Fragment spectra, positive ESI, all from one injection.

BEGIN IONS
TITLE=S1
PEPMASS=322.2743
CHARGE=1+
88.076 26 C4H10NO+
98.097 62 C6H12N+
100.112 68 C6H14N+
106.086 49 C4H12NO2+
109.065 46 C7H9O+
116.107 36 C6H14NO+
127.076 35 C7H11O2+
137.060 19 C8H9O2+
140.143 41 C9H18N+
158.154 396 C9H20NO+
199.169 83 C12H23O2+
286.274 244
304.263 57 C20H34NO+ loss of H2O
322.276 999 precursor
END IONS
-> Composition C20H36NO2+; not identified further. Retention 487 s.

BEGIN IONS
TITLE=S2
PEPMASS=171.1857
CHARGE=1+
86.097 57 C5H12N+ loss of C5H11N
89.071 42
100.112 999 C6H14N+ loss of C4H9N
111.081 22
113.107 101 C6H13N2+ loss of C4H10
128.144 30
142.147 374
171.186 131 precursor
END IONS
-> Ion C10H23N2+, likely [M+H]+ of C10H22N2; structure open. Retention 421 s.
Structure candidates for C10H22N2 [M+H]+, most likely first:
  N,N,N',N'-tetraethylethene-1,2-diamine, CCN(C=CN(CC)CC)CC, p=0.17
  not listed, p=0.83

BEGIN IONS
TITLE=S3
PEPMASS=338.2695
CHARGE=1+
81.070 19 C6H9+
88.076 28 C4H10NO+
96.081 17 C6H10N+
98.097 183 C6H12N+
100.112 23 C6H14N+
112.112 27 C7H14N+
114.092 31 C6H12NO+
116.107 56 C6H14NO+
138.128 25 C9H16N+
156.139 208 C9H18NO+
174.149 404 C9H20NO2+
262.217 9
320.259 189 C20H34NO2+ loss of H2O
338.269 999 precursor
END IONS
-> Ion C20H36NO3+, likely [M+H]+ of C20H35NO3; structure open. Retention 443 s.

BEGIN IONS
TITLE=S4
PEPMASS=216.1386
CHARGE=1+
83.086 33 C6H11+
97.101 37 C7H13+
111.117 25 C8H15+
117.070 118 C9H9+ loss of C5H9NO
129.070 94 C10H9+ loss of C4H9NO
157.101 300 C12H13+ loss of C2H5NO
159.117 96 C12H15+ loss of C2H3NO
160.076 24 C10H10NO+ loss of C4H8
174.092 26 C11H12NO+ loss of C3H6
181.086 13
181.122 15
198.222 112
199.097 14
216.139 999 precursor
END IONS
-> Composition C14H18NO+; not identified further. Retention 448 s.

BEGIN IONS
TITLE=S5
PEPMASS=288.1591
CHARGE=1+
85.101 91 C6H13+
88.076 439 C4H10NO+
106.086 999 C4H12NO2+
270.279 25
END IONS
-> Composition C17H22NO3+; not identified further. Retention 499 s.

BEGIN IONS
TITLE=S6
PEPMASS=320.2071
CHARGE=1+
79.055 47 C6H7+
80.948 28
81.070 34
95.049 60 C6H7O+
97.065 247 C6H9O+
98.036 47
99.044 39
101.060 141 C5H9O2+
111.081 102 C7H11O+
113.060 999 C6H9O2+
END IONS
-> Ion C15H30NO6+, likely [M+NH4]+ of C15H26O6; structure open. Retention 516 s.

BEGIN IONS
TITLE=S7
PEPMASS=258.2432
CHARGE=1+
76.040 104 C2H6NO2+
76.076 6
85.101 39 C6H13+
97.101 6
163.148 8
180.175 6
205.159 7
212.238 283 C14H30N+ loss of CH2O2
223.170 18
226.181 25
240.269 12
241.180 8
258.243 999 precursor
END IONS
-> Ion C15H32NO2+, likely [M+H]+ of C15H31NO2; structure open. Retention 544 s.
Structure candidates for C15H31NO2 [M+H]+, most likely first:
  2-(tridecylamino)acetic acid, CCCCCCCCCCCCCNCC(=O)O, p=0.21
  not listed, p=0.79

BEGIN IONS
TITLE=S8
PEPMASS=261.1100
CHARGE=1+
80.948 72
83.086 41 C6H11+
97.065 46 C6H9O+
111.044 74 C6H7O2+
115.075 336 C6H11O2+
116.071 51
129.091 230 C7H13O2+
143.070 57 C7H11O3+
147.101 34 C7H15O3+
149.023 90 C8H5O3+
199.053 112
216.056 291
243.251 60
261.110 999 precursor
END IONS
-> Composition C13H18NaO4+; not identified further. This ion alone may not settle the call. Retention 425 s.

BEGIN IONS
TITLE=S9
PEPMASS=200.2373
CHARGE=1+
85.101 999 C6H13+
91.937 25
99.117 36
102.001 44
109.142 32
128.951 184
135.945 32
146.962 79
158.962 41
171.181 54
183.103 33
200.237 622 precursor
END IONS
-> Composition C13H30N+; not identified further. Retention 500 s.

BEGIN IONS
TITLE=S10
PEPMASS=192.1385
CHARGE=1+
100.076 63 C5H10NO+ loss of C7H8
109.065 21
110.009 27
119.049 941 C8H7O+ loss of C4H11N
128.019 112
192.139 999 precursor
END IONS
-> Composition C12H18NO+; not identified further. Retention 467 s.

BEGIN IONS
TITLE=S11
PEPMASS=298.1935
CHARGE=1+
98.097 143 C6H12N+
134.073 999 C6H13ClN+
205.159 25
298.194 603 precursor
END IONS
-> Ion C17H29ClNO+, likely [M+H]+ of C17H28ClNO; structure open. Retention 476 s.

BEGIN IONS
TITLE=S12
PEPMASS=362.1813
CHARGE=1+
87.044 150 C4H7O2+
97.065 132 C6H9O+
99.044 190 C5H7O2+
109.101 67 C8H13+
111.081 83 C7H11O+
113.060 113 C6H9O2+
123.081 161
155.070 999 C8H11O3+
173.081 126 C8H13O4+
241.109 91
259.118 210 C12H19O6+
315.254 77
315.290 79
345.156 244 C16H25O8+ loss of NH3
END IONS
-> Ion C16H28NO8+, likely [M+NH4]+ of C16H24O8; structure open. Retention 483 s.
Structure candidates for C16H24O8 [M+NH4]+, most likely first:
  CC1CC(=O)OC(C)CC(=O)OC(C)CC(=O)OC(C)CC(=O)O1, p=0.46
  not listed, p=0.54

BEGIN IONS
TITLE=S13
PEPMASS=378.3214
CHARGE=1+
88.076 186 C4H10NO+
95.086 36 C7H11+
97.065 52 C6H9O+
106.086 109 C4H12NO2+
118.086 80 C5H12NO2+
123.080 44
135.080 188 C9H11O+
146.081 45 C6H12NO3+
270.280 513 C17H36NO+
288.290 864 C17H38NO2+ loss of C3H6O3
328.283 40
346.296 110 C19H40NO4+ loss of CH4O
360.311 406 C20H42NO4+ loss of H2O
378.322 999 precursor
END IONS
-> Level 4: C20H43NO5 | [M+H]+. Retention 491 s.

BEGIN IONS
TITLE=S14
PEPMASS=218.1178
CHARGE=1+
97.065 60 C6H9O+
125.060 150 C7H9O2+ loss of C6H7N
143.073 59
146.060 967 C9H8NO+ loss of C4H8O
158.097 375 C11H12N+ loss of C2H4O2
168.081 76 C12H10N+ loss of CH6O2
186.092 999 C12H12NO+ loss of CH4O
200.107 99 C13H14NO+ loss of H2O
218.118 368 precursor
END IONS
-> Ion C13H16NO2+, likely [M+H]+ of C13H15NO2; structure open. Retention 457 s.

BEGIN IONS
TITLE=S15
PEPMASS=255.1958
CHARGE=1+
95.086 297 C7H11+
107.086 366 C8H11+
109.101 584 C8H13+
113.060 200 C6H9O2+
121.101 413 C9H13+
135.117 237 C10H15+
137.096 237 C9H13O+
161.133 240 C12H17+ loss of C3H10O3
177.164 257 C13H21+ loss of C2H6O3
179.143 268 C12H19O+ loss of C3H8O2
191.180 690 C14H23+ loss of CH2O2 + H2O
209.118 333
219.175 478 C15H23O+ loss of 2 H2O
237.185 999 C15H25O2+ loss of H2O
END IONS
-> Composition C15H27O3+; not identified further. Retention 550 s.

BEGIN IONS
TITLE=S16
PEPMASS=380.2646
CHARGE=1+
79.055 164 C6H7+
85.065 148 C5H9O+
89.060 999 C4H9O2+
95.086 162 C7H11+
97.065 978 C6H9O+
99.044 605 C5H7O2+
101.060 434 C5H9O2+
111.080 403 C7H11O+
113.060 700 C6H9O2+
123.081 458
125.060 185 C7H9O2+
131.071 304 C6H11O3+
137.096 256 C9H13O+
171.102 152 C9H15O3+
END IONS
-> Ion C18H38NO7+, likely [M+NH4]+ of C18H34O7; structure open. Retention 457 s.

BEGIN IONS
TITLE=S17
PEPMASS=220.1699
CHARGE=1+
91.054 150 C7H7+
146.096 57 C10H12N+ loss of C4H10O
164.107 862 C10H14NO+ loss of C4H8
220.170 999 precursor
END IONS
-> Ion C14H22NO+, likely [M+H]+ of C14H21NO; structure open. Retention 543 s.

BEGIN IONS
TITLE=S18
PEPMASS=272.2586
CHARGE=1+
86.060 60 C4H8NO+
100.076 143 C5H10NO+
139.075 24
139.112 20
195.138 193
254.248 999 C16H32NO+ loss of H2O
255.159 129
272.259 283 precursor
END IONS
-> Ion C16H34NO2+, likely [M+H]+ of C16H33NO2; structure open. Retention 505 s.
Structure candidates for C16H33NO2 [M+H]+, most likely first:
  CCCCCCCCCCCCN1CCOC(O)C1 (in silico), p=0.11
  not listed, p=0.89

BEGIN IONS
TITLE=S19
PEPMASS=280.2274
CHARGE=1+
81.070 18
98.097 550 C6H12N+
116.107 467 C6H14NO+
205.159 22 C14H21O+ loss of C3H9NO
262.217 80 C17H28NO+ loss of H2O
280.227 999 precursor
END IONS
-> Ion C17H30NO2+, likely [M+H]+ of C17H29NO2; structure open. Retention 422 s.

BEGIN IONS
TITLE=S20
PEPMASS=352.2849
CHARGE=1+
80.948 40
90.977 29
98.097 186 C6H12N+
116.107 70 C6H14NO+
126.128 17 C8H16N+
130.123 54 C7H16NO+
156.138 116 C9H18NO+
188.165 135 C10H22NO2+
205.159 27 C14H21O+
262.216 33 C17H28NO+ loss of C4H10O2
280.227 19 C17H30NO2+ loss of C4H8O
320.259 157 C20H34NO2+ loss of CH4O
334.275 33 C21H36NO2+ loss of H2O
352.285 999 precursor
END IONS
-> Ion C21H38NO3+, likely [M+H]+ of C21H37NO3; structure open. Likely class: Benzene and substituted derivatives. Retention 492 s.

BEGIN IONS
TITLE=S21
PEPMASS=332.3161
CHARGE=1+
80.948 41
88.076 141 C4H10NO+
89.108 110
95.086 47 C7H11+
97.065 69 C6H9O+
99.044 35 C5H7O2+
106.086 139 C4H12NO2+
113.060 69 C6H9O2+
123.080 45
125.097 35 C8H13O+
127.075 41 C7H11O2+
227.185 67
314.306 256 C19H40NO2+ loss of H2O
332.316 999 precursor
END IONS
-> Ion formula probably C19H42NO3+. Retention 432 s.

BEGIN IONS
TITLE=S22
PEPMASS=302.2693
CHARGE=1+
81.070 88 C6H9+
95.086 65 C7H11+
97.065 41 C6H9O+
109.101 47 C8H13+
111.044 49 C6H7O2+
118.086 190 C5H12NO2+
123.117 54 C9H15+
141.127 62 C9H17O+
167.107 71
197.190 740 C13H25O+
253.144 85
267.159 50
284.259 44 C17H34NO2+ loss of H2O
302.270 999 precursor
END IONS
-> Ion formula probably C17H36NO3+. Retention 422 s.

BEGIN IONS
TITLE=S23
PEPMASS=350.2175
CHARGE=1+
83.049 35
85.065 35
91.892 45
95.085 54 C7H11+
97.065 65 C6H9O+
99.044 116 C5H7O2+
111.080 113 C7H11O+
113.060 79 C6H9O2+
114.092 163 C6H12NO+
115.076 64 C6H11O2+
123.081 32
127.075 81 C7H11O2+
219.175 999 C15H23O+
350.219 98 precursor
END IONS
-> Ion formula probably C16H32NO7+. This ion alone may not settle the call. Retention 434 s.

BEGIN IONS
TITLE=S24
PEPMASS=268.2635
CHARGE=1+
80.948 26
81.070 18 C6H9+
85.102 17 C6H13+
86.060 300 C4H8NO+
90.977 18
91.893 13
100.076 173 C5H10NO+
158.005 14
159.117 17
195.124 17
205.121 15
233.154 23
251.128 25
268.264 999 precursor
END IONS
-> Composition C17H34NO+; not identified further. This ion alone may not settle the call. Retention 513 s.

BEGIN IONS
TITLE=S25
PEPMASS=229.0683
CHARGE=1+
81.070 38
95.086 50
96.089 38
105.070 36
109.065 51 C7H9O+
109.101 56
133.029 59
137.060 39
137.096 38
151.112 47
197.042 125 C13H9S+ loss of CH4O
211.126 97
212.066 999 C14H12S+•
229.069 840 precursor
END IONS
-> Ion C14H13OS+, likely [M+H]+ of C14H12OS; structure open. Retention 496 s.
Structure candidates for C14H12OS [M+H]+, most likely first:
  2,8-dimethyldibenzothiophene 5-oxide, Cc1ccc2c(c1)-c1cc(C)ccc1S2=O, p=0.16
  2-methyl-9H-thioxanthene 10-oxide, Cc1ccc2c(c1)Cc1ccccc1S2=O, p=0.05
  2-methylsulfinyl-9H-fluorene, CS(=O)c1ccc2c(c1)Cc1ccccc1-2, p=0.03
  3,7-dimethyldibenzothiophene 5-oxide, Cc1ccc2c(c1)S(=O)c1cc(C)ccc1-2, p=0.03
  not listed, p=0.73

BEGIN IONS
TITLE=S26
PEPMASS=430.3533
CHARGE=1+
87.044 92 C4H7O2+
88.076 257 C4H10NO+
101.060 31
102.091 21
125.060 25
169.087 31
270.280 999 C17H36NO+
288.291 47 C17H38NO2+
372.311 114 C21H42NO4+ loss of C3H6O
430.353 461 precursor
END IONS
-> Ion formula probably C24H48NO5+. Retention 543 s.

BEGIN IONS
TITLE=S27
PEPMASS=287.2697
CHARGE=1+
88.076 32
106.086 36
226.217 999 C14H28NO+ loss of C2H7NO
270.243 130 C16H32NO2+ loss of NH3
287.273 401
END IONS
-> Ion C16H35N2O2+, likely [M+H]+ of C16H34N2O2; structure open. Retention 465 s.
Structure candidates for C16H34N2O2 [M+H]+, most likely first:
  N-[2-(2-hydroxyethylamino)ethyl]dodecanamide, CCCCCCCCCCCC(=O)NCCNCCO, p=0.47
  N-(2-aminoethyl)-N-(2-hydroxyethyl)dodecanamide, CCCCCCCCCCCC(=O)N(CCN)CCO, p=0.05
  not listed, p=0.48

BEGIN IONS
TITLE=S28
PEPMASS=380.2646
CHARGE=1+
79.054 72 C6H7+
85.065 265 C5H9O+
89.060 71 C4H9O2+
95.086 78 C7H11+
97.065 999 C6H9O+
99.044 111 C5H7O2+
99.081 67 C6H11O+
101.060 229 C5H9O2+
111.081 86 C7H11O+
113.060 153 C6H9O2+
115.075 89 C6H11O2+
123.081 426
315.212 61
315.246 55
END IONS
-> Ion C18H38NO7+, likely [M+NH4]+ of C18H34O7; structure open. Retention 437 s.

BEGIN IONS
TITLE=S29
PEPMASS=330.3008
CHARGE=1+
81.070 19 C6H9+
85.101 30 C6H13+
88.076 79
95.086 42 C7H11+
97.065 24 C6H9O+
99.044 26 C5H7O2+
106.086 130
109.065 21 C7H9O+
109.101 24 C8H13+
113.060 41 C6H9O2+
123.080 26
294.279 24 C19H36NO+ loss of 2 H2O
312.290 200 C19H38NO2+ loss of H2O
330.301 999 precursor
END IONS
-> Composition C19H40NO3+; not identified further. Retention 443 s.

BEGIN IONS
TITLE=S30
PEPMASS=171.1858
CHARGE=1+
86.097 54 C5H12N+ loss of C5H11N
89.071 36
100.112 999 C6H14N+ loss of C4H9N
113.107 92 C6H13N2+ loss of C4H10
128.144 26
142.147 367
171.186 114 precursor
END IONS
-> Ion C10H23N2+, likely [M+H]+ of C10H22N2; structure open. Retention 442 s.
Structure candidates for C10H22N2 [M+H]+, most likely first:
  N,N,N',N'-tetraethylethene-1,2-diamine, CCN(C=CN(CC)CC)CC, p=0.17
  not listed, p=0.83

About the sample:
Source given for the study: Ocean Environmental Samples
MS platform: Q Exactive
Method: Q Exactive LC-MS
Data set: 220420 PlumesBlooms EnvMetabOrbi
Repository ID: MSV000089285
